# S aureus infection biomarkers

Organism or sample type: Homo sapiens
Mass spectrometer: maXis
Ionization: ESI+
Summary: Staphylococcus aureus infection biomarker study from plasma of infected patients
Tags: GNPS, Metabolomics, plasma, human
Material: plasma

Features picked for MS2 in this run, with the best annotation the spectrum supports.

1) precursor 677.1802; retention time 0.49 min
strong (>30%): 174.051 [C8H9NNaO2+] 350.083
medium (5-30%): 351.089 372.066
weak (<5%): 175.053 196.032 199.022 210.049 [C11H9NNaO2+] 221.007 352.090
ID: Ion formula C28H34N2NaO16+; adduct and structure open. Likely class: Organooxygen compounds.

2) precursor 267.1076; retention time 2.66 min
strong (>30%): 138.065 [C6H8N3O+ (loss of C5H7NO3)] 181.073 193.070 [C8H9N4O2+ (loss of C3H6O2)]
medium (5-30%): 110.072 123.041 136.050 [C6H6N3O+ (loss of C5H9NO3)] 167.055 182.073 194.077 205.107 [C10H13N4O+ (loss of CH2O3)] 211.080 [C8H11N4O3+ (loss of C3H4O)] 221.104 267.108 [C11H15N4O4+ precursor]
weak (<5%): 113.018 122.069 [C6H8N3+ (loss of C5H7NO4)] 139.064 149.002 149.049 150.026 150.102 [C8H12N3+ (loss of C3H3NO4)] 163.061 165.075 [C7H9N4O+ (loss of C4H6O3)] 197.066 207.088 209.133 222.103
ID: Level 3: C11H14N4O4 | [M+H]+ | 1-(3-carboxypropyl)-3,7-dimethylxanthine or isomer | C(CC(=O)O)Cn1c(=O)c2c(ncn2C)n(C)c1=O. Belongs to Organoheterocyclic compounds > Imidazopyrimidines.

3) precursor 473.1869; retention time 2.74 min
strong (>30%): 181.071 279.143
medium (5-30%): 99.080 [C6H11O+] 138.065 [C6H8N3O+] 182.073 193.070 211.081 261.133 [C13H17N4O2+] 280.148 297.154 [C13H21N4O4+ (loss of C6H8O6)]
weak (<5%): 141.018 194.073 262.137
ID: Ion C19H29N4O10+, likely [M+H]+ of C19H28N4O10; structure open. Likely class: Organooxygen compounds.
Ranked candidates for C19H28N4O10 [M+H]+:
  CC(OC1OC(C(=O)O)C(O)C(O)C1O)C(O)CCCn1c(=O)c2c(ncn2C)n(C)c1=O (in silico): 8%
  Cn1cnc2c1c(=O)n(CCCCC(O)COC1OC(C(=O)O)C(O)C(O)C1O)c(=O)n2C (in silico): 3%
  something else: 89%

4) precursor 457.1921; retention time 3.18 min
strong (>30%): 181.071 193.071 [C8H9N4O2+] 263.149 [C13H19N4O2+ (loss of C6H10O7)]
medium (5-30%): 182.073 194.073 211.081 [C8H11N4O3+] 264.152
weak (<5%): 212.084 281.160
ID: Ion C19H29N4O9+, likely [M+H]+ of C19H28N4O9; structure open. Likely class: Organooxygen compounds.
Ranked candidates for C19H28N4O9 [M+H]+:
  CC(CCCCn1c(=O)c2c(ncn2C)n(C)c1=O)OC1OC(C(=O)O)C(O)C(O)C1O (in silico): 18%
  Cn1cnc2c1c(=O)n(CCCC(C)(C)OC1OC(C(=O)O)C(O)C(O)C1O)c(=O)n2C (in silico): 3%
  something else: 79%

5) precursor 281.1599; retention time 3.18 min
strong (>30%): 181.071 [C7H9N4O2+ (loss of C6H12O)] 193.071 [C8H9N4O2+ (loss of C5H12O)]
medium (5-30%): 138.063 163.065 165.076 [C7H9N4O+ (loss of C6H12O2)] 182.074 211.081
weak (<5%): 91.054 108.055 [C5H6N3+ (loss of C8H15NO3)] 110.071 116.067 121.060 126.067 136.049 [C6H6N3O+ (loss of C7H15NO2)] 137.047 137.079 149.082 150.073 194.070 263.143
ID: C13H20N4O3, seen as [M+H]+. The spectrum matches Lisofylline, C(CCCC(C)O)n1c(=O)c2c(ncn2C)n(C)c1=O (MSI level 2). Regioisomers cannot be ruled out by MS2. Belongs to Imidazopyrimidines.

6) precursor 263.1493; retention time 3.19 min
strong (>30%): 181.071 [C7H9N4O2+ (loss of C6H10)] 193.070 [C8H9N4O2+ (loss of C5H10)]
medium (5-30%): 122.070 [C6H8N3+ (loss of C7H11NO2)] 136.047 137.082 [C6H9N4+ (loss of C7H10O2)] 138.064 [C6H8N3O+ (loss of C7H11NO)] 163.060 [C7H7N4O+ (loss of C6H12O)] 165.075 [C7H9N4O+ (loss of C6H10O)] 182.076 194.075 211.081
weak (<5%): 108.056 144.996 149.077 154.059 183.075
ID: Ion formula C13H19N4O2+; adduct and structure open.
Ranked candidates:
  Lisofylline, CC(O)CCCCn1c(=O)c2c(ncn2C)n(C)c1=O as [M+H-H2O]+: 30%
  1-[(E)-hex-4-enyl]-3,7-dimethylpurine-2,6-dione, CC=CCCCn1c(=O)c2c(ncn2C)n(C)c1=O as [M+H]+ (in silico): 7%
  something else: 63%

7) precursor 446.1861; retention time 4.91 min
strong (>30%): 167.015 [C8H7O2S+] 286.064 321.099 [C14H17N4O3S+ (loss of C7H11NO)]
medium (5-30%): 103.053 [C8H7+] 107.050 111.054 [C5H7N2O+] 119.046 120.053 131.058 [C8H7N2+] 139.048 [C6H7N2O2+] 148.018 150.064 [C7H8N3O+] 157.098 166.028 168.023 183.093 [C9H15N2S+] 211.086 [C13H11N2O+] 222.107 225.094 [C12H17O2S+] 226.091 [C8H12N5O3+] 227.100 [C10H15N2O4+] 240.108 [C9H14N5O3+] 256.107 258.072 287.061 [C18H11N2S+ (loss of C3H17N3O4)] 304.073 [C14H14N3O3S+ (loss of C7H14N2O)] 322.099 347.065
ID: Ion C21H28N5O4S+, likely [M+H]+ of C21H27N5O4S; structure open. Likely class: Benzene and substituted derivatives.

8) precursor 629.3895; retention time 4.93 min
strong (>30%): 381.313 399.325 [C27H43O2+] 400.327
medium (5-30%): 121.099 [C9H13+] 145.101 [C11H13+] 159.113 213.163 [C16H21+] 227.179 253.194 [C19H25+] 255.208 [C19H27+] 281.228 363.305 [C20H43O5+] 382.318 401.328 417.335 [C27H45O3+] 418.332
weak (<5%): 127.110 133.100 [C10H13+] 141.019 173.133 187.145 225.161 241.189 245.186 271.208 273.224 364.304 558.360
ID: Ion C33H57O11+, likely [M+H]+ of C33H56O11; structure open. Likely class: Steroids and steroid derivatives.

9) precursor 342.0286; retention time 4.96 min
strong (>30%): 260.046 [C14H11ClNO2+ (loss of CH3ClO2)] 261.053
medium (5-30%): 217.028 218.034 [C12H9ClNO+ (loss of C3H5ClO3)] 245.023 246.030 [C13H9ClNO2+ (loss of C2H5ClO2)] 262.045 263.051
weak (<5%): 196.074 [C13H10NO+ (loss of C2H4Cl2O3)] 225.077 232.050 247.029 248.028
ID: Ion C15H14Cl2NO4+, likely [M+H]+ of C15H13Cl2NO4; structure open. Likely class: Benzene and substituted derivatives.
Ranked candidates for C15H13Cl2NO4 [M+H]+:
  3'-hydroxy-4'-methoxydiclofenac, COc1cc(Cl)c(Nc2ccccc2CC(=O)O)c(Cl)c1O: 25%
  COc1cc(Cl)c(Nc2ccc(O)cc2CC(=O)O)c(Cl)c1 (in silico): 6%
  COc1ccc(Nc2c(Cl)cc(O)cc2Cl)c(CC(=O)O)c1 (in silico): 5%
  something else: 64%

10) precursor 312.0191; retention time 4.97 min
strong (>30%): 230.036 [C13H9ClNO+ (loss of CH3ClO2)] 231.041
medium (5-30%): 232.037 233.041
weak (<5%): 80.049 196.074 [C13H10NO+ (loss of CH2Cl2O2)] 266.015
ID: 5-Hydroxy Diclofenac, O=C(O)Cc1cc(O)ccc1Nc1c(Cl)cccc1Cl or a close isomer (C14H11Cl2NO3, [M+H]+). Likely class: Benzene and substituted derivatives.
Ranked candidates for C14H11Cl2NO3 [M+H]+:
  4`-Hydroxy Diclofenac, O=C(O)Cc1ccccc1Nc1c(Cl)cc(O)cc1Cl: 30%
  5-Hydroxy Diclofenac, O=C(O)Cc1cc(O)ccc1Nc1c(Cl)cccc1Cl: 11%
  3'-hydroxydiclofenac, O=C(O)Cc1ccccc1Nc1c(Cl)ccc(O)c1Cl: 7%
  something else: 52%

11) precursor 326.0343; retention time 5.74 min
strong (>30%): 230.036 [C13H9ClNO+ (loss of C2H5ClO2)] 231.043
medium (5-30%): 232.036 233.042
weak (<5%): 143.044 186.986 229.982 266.013 [C13H10Cl2NO+ (loss of C2H4O2)]
ID: Ion C15H14Cl2NO3+, likely [M+H]+ of C15H13Cl2NO3; structure open. Likely class: Benzene and substituted derivatives.
Ranked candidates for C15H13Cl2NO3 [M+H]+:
  COC(=O)Cc1ccccc1Nc1c(Cl)cc(O)cc1Cl (in silico): 7%
  methyl 2-[2-(2,6-dichloroanilino)-5-hydroxyphenyl]acetate, COC(=O)Cc1cc(O)ccc1Nc1c(Cl)cccc1Cl (in silico): 3%
  COC(=O)Cc1ccccc1Nc1c(Cl)ccc(O)c1Cl (in silico): 3%
  something else: 87%

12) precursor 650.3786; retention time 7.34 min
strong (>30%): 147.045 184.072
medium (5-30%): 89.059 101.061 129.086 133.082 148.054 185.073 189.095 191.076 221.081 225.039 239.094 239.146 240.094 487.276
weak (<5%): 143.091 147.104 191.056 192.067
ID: Precursor ion composition C35H57NO8P+; no structure assigned.

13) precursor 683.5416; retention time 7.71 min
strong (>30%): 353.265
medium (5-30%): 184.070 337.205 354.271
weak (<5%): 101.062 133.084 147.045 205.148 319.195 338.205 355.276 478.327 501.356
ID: Ion formula C38H76NaO8+; adduct and structure open.

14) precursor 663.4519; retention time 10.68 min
strong (>30%): 439.199 [C26H32O4P+] 495.262 [C30H40O4P+ (loss of C12H24)] 496.268 551.326 [C34H48O4P+ (loss of C8H16)]
medium (5-30%): 383.141 440.205 497.272 552.333 607.391 [C38H56O4P+ (loss of C4H8)] 608.393 663.446 [C42H64O4P+ precursor]
weak (<5%): 307.107 363.175 384.141 553.342
ID: Ion formula C42H64O4P+; adduct and structure open. Likely class: Organic phosphoric acids and derivatives.
